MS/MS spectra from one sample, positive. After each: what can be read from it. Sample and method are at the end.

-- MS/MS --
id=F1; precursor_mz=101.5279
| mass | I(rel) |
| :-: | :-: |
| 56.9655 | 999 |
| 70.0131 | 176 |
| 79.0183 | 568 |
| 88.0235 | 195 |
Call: Unassigned. RT = 1.4 min

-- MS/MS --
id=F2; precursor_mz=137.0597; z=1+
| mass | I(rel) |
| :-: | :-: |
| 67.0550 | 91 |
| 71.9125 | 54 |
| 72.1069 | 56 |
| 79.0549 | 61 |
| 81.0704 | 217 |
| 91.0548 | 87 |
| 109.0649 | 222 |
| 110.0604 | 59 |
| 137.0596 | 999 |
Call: Composition C8H9O2+; not identified further. Confidence 1.00. RT = 1.8 min

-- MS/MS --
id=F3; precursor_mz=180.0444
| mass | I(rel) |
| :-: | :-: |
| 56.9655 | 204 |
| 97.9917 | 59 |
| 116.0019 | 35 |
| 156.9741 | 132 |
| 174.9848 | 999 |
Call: Unassigned. RT = 2.0 min

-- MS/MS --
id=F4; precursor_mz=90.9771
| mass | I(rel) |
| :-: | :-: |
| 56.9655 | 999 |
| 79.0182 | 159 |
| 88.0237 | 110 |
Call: Not annotated. RT = 2.7 min

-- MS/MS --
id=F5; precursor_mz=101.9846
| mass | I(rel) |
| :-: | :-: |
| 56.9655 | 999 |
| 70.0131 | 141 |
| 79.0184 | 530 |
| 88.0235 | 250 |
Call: No annotation. RT = 2.8 min

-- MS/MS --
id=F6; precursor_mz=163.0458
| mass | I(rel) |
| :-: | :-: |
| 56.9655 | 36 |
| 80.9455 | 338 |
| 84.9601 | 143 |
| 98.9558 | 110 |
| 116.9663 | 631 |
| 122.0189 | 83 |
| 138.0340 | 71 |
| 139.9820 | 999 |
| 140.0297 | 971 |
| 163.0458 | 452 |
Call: Not annotated. RT = 3.2 min

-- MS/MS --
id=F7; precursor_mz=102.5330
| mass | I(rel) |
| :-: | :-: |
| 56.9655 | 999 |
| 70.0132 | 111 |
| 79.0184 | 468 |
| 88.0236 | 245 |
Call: Unknown. RT = 3.8 min

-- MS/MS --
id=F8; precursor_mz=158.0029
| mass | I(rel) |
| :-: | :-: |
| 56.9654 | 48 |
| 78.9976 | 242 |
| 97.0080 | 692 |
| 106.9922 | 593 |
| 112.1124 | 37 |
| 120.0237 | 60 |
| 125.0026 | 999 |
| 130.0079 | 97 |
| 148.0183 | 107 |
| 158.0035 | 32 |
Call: Unassigned. RT = 4.0 min

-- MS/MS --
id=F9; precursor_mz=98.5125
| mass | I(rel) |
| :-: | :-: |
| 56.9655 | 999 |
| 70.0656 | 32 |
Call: Not annotated. RT = 5.5 min

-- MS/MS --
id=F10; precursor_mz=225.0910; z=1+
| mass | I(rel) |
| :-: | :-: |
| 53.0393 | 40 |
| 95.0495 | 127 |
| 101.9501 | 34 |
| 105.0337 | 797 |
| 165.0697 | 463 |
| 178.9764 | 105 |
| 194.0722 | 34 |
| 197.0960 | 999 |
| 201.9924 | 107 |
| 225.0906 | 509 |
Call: Composition C15H13O2+; not identified further. Confidence 1.00. RT = 5.8 min

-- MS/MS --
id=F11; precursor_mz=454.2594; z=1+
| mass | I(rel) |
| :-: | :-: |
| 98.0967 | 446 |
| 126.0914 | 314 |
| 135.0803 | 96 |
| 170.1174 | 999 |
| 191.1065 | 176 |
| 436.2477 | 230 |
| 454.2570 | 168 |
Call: Composition C27H36NO5+; not identified further. Likely class: Benzene and substituted derivatives. Confidence 0.99. RT = 5.8 min

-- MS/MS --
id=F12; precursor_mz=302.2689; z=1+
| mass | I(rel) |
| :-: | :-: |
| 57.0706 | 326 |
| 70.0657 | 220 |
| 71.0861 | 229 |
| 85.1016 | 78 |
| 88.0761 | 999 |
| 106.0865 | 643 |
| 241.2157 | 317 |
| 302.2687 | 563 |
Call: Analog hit: Lauryl diethanolamide | CCCCCCCCCCCC(=O)N(CCO)CCO | [M+H]+ | delta +14.0157 | +CH2. Formula C17H35NO3, [M+H]+. Probably one more CH2 (methylated form or homolog); the site is not known. The formula is firmer than the structure. RT = 5.9 min

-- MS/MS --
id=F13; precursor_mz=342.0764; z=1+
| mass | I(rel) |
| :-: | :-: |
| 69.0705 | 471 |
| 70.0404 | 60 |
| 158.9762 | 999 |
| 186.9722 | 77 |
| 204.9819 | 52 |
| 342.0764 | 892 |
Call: Propiconazole, C15H17Cl2N3O2, [M+H]+, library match (level 2). SMILES CCCC1COC(Cn2cncn2)(c2ccc(Cl)cc2Cl)O1. Compound class: Benzenoids > Benzene and substituted derivatives. RT = 6.0 min

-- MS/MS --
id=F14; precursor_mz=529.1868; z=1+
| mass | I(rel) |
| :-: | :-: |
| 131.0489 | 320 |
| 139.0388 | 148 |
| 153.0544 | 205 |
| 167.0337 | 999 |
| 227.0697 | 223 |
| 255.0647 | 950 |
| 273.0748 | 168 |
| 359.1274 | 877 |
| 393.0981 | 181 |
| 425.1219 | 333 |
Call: Ion C31H29O8+, likely [M+H]+ of C31H28O8; structure open. Confidence 0.95. RT = 6.0 min

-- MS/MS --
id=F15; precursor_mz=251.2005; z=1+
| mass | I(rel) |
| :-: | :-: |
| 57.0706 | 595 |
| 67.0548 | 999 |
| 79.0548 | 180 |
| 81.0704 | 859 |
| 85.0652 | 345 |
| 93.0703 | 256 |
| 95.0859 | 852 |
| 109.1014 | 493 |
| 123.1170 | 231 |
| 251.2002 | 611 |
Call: Composition C16H27O2+; not identified further. Confidence 1.00. RT = 6.1 min

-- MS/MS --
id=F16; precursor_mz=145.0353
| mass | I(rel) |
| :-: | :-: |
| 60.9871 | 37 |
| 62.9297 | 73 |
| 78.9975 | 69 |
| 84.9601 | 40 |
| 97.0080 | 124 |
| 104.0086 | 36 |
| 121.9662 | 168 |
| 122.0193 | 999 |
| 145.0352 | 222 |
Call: Unknown. RT = 6.3 min

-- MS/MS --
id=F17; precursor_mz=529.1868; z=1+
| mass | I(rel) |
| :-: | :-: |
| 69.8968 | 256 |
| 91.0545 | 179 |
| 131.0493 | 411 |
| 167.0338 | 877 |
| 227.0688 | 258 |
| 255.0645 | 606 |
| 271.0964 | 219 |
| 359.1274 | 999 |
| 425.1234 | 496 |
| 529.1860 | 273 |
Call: Ion C31H29O8+, likely [M+H]+ of C31H28O8; structure open. Confidence 0.94. RT = 6.5 min

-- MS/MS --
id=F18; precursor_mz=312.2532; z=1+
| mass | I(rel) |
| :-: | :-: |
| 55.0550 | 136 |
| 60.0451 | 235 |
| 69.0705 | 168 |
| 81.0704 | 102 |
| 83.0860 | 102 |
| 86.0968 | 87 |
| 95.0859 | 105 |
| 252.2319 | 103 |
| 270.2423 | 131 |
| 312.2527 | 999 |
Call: Composition C18H34NO3+; not identified further. Confidence 0.99. RT = 6.5 min

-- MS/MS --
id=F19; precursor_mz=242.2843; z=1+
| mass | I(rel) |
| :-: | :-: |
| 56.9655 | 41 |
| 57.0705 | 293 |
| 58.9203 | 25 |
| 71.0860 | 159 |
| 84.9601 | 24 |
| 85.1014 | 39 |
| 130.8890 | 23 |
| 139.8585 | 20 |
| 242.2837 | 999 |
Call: Composition C16H36N+; not identified further. Likely class: Organonitrogen compounds. Confidence 1.00. RT = 6.6 min

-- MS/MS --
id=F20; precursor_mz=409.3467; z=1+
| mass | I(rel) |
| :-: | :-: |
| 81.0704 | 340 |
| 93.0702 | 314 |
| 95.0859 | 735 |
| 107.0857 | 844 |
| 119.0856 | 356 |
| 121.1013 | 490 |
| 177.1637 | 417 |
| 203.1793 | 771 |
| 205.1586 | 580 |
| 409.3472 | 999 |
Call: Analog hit: Katonic acid methyl ester | COC(=O)C1(C)CCC2(C)CCC3(C)C(=CCC4C5(C)CCC(O)C(C)(C)C5CCC43C)C2C1 | [M+H-H2O]+ | delta -44.0262 | -C2H4O. Ion formula C29H45O+. The formula is firmer than the structure. RT = 6.6 min

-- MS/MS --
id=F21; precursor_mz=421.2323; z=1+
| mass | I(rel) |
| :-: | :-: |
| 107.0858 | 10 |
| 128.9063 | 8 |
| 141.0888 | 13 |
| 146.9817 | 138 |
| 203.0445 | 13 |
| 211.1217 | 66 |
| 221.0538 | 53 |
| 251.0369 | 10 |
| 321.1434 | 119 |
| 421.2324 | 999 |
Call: Ion C18H39NaO7P+, likely [M+Na]+ of C18H39O7P; structure open. Confidence 1.00. RT = 6.7 min.
Chance of each structure for C18H39O7P [M+Na]+: Tri(butoxyethyl)phosphate, CCCCOCCOP(=O)(OCCOCCCC)OCCOCCCC: 0.32; tris[2-(2-methylpropoxy)ethyl] phosphate, CC(C)COCCOP(=O)(OCCOCC(C)C)OCCOCC(C)C: 0.09; tris(6-hydroxyhexyl) phosphate, O=P(OCCCCCCO)(OCCCCCCO)OCCCCCCO: 0.04; other: 0.55

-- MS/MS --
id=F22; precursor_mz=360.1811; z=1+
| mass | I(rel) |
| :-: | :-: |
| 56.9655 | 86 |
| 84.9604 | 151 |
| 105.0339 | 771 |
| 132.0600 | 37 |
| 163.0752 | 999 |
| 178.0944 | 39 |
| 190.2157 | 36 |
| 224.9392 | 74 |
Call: Composition C20H26NO5+; not identified further. Confidence 0.98. RT = 6.7 min

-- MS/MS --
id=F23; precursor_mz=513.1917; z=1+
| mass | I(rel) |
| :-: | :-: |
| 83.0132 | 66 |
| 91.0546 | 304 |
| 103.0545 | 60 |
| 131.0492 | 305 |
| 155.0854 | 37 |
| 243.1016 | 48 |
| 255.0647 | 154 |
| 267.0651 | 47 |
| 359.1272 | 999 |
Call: Ion C31H29O7+, likely [M+H]+ of C31H28O7; structure open. Likely class: Diarylheptanoids. Confidence 0.97. RT = 6.8 min.
Chance of each structure for C31H28O7 [M+H]+: COc1cc(O)c(C(c2ccccc2)c2c(O)c(C)c(O)c3c2OC(c2ccccc2)CC3=O)c(O)c1C: 0.10; other: 0.90

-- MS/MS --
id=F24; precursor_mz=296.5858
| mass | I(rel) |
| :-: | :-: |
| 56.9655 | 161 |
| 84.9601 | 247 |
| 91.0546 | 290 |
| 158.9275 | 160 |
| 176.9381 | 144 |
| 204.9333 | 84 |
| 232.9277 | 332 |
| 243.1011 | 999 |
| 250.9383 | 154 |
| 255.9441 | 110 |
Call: Not annotated. RT = 6.9 min

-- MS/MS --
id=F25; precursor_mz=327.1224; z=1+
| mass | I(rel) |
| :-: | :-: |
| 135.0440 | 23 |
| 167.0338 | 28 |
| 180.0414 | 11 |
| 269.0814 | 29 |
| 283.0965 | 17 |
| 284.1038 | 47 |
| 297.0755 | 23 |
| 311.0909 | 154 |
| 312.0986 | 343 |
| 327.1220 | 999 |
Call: Composition C19H19O5+; not identified further. Likely class: Flavonoids. Confidence 1.00. RT = 6.9 min

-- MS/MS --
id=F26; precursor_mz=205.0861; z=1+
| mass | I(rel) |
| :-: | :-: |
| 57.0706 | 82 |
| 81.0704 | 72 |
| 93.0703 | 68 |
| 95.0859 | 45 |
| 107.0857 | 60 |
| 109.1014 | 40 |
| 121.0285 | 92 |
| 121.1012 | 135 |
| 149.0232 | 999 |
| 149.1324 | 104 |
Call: Composition C12H13O3+; not identified further. Likely class: Benzene and substituted derivatives. Confidence 1.00. RT = 6.9 min

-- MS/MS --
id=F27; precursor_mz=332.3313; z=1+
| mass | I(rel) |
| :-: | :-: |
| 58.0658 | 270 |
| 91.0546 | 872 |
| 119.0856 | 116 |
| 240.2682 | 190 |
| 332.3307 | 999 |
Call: Composition C23H42N+; not identified further. Likely class: Benzene and substituted derivatives. Confidence 1.00. RT = 7.1 min

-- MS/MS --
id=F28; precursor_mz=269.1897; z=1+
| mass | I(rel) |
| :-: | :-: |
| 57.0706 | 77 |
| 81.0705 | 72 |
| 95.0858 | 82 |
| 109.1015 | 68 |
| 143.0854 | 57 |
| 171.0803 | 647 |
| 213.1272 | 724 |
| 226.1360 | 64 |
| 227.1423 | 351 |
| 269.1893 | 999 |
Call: Composition C19H25O+; not identified further. Confidence 1.00. RT = 7.1 min

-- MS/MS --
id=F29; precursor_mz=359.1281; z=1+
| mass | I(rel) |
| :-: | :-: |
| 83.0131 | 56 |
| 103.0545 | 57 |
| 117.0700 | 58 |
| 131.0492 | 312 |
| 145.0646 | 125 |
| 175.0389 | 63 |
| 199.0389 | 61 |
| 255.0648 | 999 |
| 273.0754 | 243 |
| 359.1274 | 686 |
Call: Ion C23H19O4+, likely [M+H]+ of C23H18O4; structure open. Confidence 0.79. RT = 7.2 min.
Chance of each structure for C23H18O4 [M+H]+: Cc1c(O)c(C(=O)C=Cc2ccccc2)c(C=Cc2ccccc2)oc1=O (in silico): 0.17; other: 0.83

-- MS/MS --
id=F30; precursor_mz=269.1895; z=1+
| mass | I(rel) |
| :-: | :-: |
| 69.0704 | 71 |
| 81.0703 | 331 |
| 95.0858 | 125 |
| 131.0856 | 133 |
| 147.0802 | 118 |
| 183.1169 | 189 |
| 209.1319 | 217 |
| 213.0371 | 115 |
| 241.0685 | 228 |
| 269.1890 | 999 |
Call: Composition C19H25O+; not identified further. Confidence 0.99. RT = 7.5 min

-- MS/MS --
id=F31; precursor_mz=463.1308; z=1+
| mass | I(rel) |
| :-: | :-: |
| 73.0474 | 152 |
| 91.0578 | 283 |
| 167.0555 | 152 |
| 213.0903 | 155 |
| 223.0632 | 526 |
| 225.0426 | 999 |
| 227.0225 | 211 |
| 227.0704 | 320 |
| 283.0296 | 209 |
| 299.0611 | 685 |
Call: Level 2: C23H25F3N2O5S | [M+H-2H2O]+ | CC1CN(c2ccc(OC(F)(F)F)cc2)CC(C)N1S(=O)(=O)c1cccc2c1CC(C(=O)O)C2. RT = 7.7 min

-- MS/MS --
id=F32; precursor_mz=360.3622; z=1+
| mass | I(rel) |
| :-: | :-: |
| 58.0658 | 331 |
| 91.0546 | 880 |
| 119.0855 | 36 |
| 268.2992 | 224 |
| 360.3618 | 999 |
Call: Composition C25H46N+; not identified further. Likely class: Benzene and substituted derivatives. Confidence 1.00. RT = 7.7 min

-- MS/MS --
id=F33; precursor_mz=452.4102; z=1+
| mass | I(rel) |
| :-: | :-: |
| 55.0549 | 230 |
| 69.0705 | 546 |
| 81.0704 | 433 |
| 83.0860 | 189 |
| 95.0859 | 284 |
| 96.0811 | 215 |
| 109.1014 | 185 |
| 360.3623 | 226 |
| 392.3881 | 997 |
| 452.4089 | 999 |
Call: Ion C28H54NO3+, likely [M+H]+ of C28H53NO3; structure open. Confidence 0.70. RT = 7.7 min

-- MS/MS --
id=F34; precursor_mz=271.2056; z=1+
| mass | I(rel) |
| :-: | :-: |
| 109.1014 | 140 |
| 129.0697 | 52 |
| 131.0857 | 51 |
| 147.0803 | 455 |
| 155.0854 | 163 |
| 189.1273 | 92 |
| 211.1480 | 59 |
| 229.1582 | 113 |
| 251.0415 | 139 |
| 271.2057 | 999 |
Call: Ion C19H27O+, likely [M+H]+ of C19H26O; structure open. Confidence 0.82. RT = 7.7 min.
Chance of each structure for C19H26O [M+H]+: CC(C)c1ccc2c(c1)C(=O)CC1C(C)CCCC21C (in silico): 0.18; 1,1,4a-trimethyl-7-propan-2-yl-3,4-dihydro-2H-fluoren-9-ol, CC(C)c1ccc2c(c1)C(O)=C1C(C)(C)CCCC12C: 0.05; other: 0.77

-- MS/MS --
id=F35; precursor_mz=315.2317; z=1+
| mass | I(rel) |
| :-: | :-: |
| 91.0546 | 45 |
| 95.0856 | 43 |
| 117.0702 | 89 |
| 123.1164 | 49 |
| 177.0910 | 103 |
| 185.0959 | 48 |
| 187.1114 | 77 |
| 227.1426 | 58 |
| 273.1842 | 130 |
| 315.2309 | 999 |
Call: Composition C21H31O2+; not identified further. Likely class: Prenol lipids. Confidence 1.00. RT = 7.8 min

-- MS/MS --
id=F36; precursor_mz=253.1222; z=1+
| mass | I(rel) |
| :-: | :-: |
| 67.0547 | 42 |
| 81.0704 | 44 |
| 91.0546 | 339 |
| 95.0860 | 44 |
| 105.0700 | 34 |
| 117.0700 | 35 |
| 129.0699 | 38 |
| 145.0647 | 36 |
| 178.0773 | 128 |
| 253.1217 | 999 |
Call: Composition C17H17O2+; not identified further. Confidence 0.99. RT = 7.8 min

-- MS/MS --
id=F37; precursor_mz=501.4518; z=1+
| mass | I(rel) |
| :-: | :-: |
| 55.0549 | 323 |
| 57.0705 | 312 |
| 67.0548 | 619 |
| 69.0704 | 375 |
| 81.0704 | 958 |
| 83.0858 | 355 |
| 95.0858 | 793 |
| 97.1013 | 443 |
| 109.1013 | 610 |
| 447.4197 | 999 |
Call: Ion C30H61O5+, likely [M+H]+ of C30H60O5; structure open. Confidence 0.94. RT = 7.8 min.
Chance of each structure for C30H60O5 [M+H]+: 15,28,30-trihydroxytriacontanoic acid, O=C(O)CCCCCCCCCCCCCC(O)CCCCCCCCCCCCC(O)CCO: 0.06; 2-[2,2,3,3-tetrakis(2-hydroxyethyl)cycloicosyl]ethanol, OCCC1CCCCCCCCCCCCCCCCCC(CCO)(CCO)C1(CCO)CCO: 0.04; other: 0.90

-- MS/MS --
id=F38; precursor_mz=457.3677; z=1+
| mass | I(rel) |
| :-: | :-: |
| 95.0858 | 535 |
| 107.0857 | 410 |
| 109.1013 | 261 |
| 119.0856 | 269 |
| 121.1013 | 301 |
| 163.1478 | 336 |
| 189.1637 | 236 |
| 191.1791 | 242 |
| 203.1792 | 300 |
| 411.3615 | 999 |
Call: Ion C30H49O3+, likely [M+H]+ of C30H48O3; structure open. Likely class: Prenol lipids. Confidence 0.96. RT = 7.9 min.
Chance of each structure for C30H48O3 [M+H]+: Oleanolic acid, CC1(C)CCC2(C(=O)O)CCC3(C)C(=CCC4C5(C)CCC(O)C(C)(C)C5CCC43C)C2C1: 0.30; Ursolic acid, CC1CCC2(C(=O)O)CCC3(C)C(=CCC4C5(C)CCC(O)C(C)(C)C5CCC43C)C2C1C: 0.15; CC(C)=C1CCC2(C(=O)O)CCC3(C)C(CCC4C5(C)CCC(O)C(C)(C)C5CCC43C)C12: 0.08; 28-oxoallobetulin, CC1(C)CCC23CCC4(C)C(CCC5C6(C)CCC(O)C(C)(C)C6CCC54C)C2C1OC3=O: 0.04; Maprounic acid, CC1(C)CCC2(C(=O)O)CC=C3C(C)(CCC4C3(C)CCC3C(C)(C)C(O)CCC43C)C2C1: 0.03; other: 0.40

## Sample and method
Mass spectrometer: Q Exactive Plus
Setting: city: Ladera Ranch
Method: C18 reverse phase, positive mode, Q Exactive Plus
State: CA
Extract: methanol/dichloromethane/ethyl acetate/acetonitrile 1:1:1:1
Material: backyard soil
Dataset: Universtiy of Oklahoma USA soils 2019
